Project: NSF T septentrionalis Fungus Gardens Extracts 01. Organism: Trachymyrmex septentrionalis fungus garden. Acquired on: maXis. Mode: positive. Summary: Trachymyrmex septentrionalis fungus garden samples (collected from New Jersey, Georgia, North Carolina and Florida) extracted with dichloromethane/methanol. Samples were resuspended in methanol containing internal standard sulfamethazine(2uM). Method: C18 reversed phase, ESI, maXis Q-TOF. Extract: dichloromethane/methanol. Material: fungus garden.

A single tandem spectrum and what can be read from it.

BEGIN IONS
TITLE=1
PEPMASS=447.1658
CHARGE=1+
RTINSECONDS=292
181.050 20 C9H9O4+
182.051 3
196.088 1
199.113 1
218.056 1
257.124 1
284.100 1
284.125 1
285.112 100 C17H17O4+
286.117 20
287.120 2
339.189 1
382.149 1
401.128 2
END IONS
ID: Likely formula C23H26O9 ([M+H]+, ion C23H27O9+).
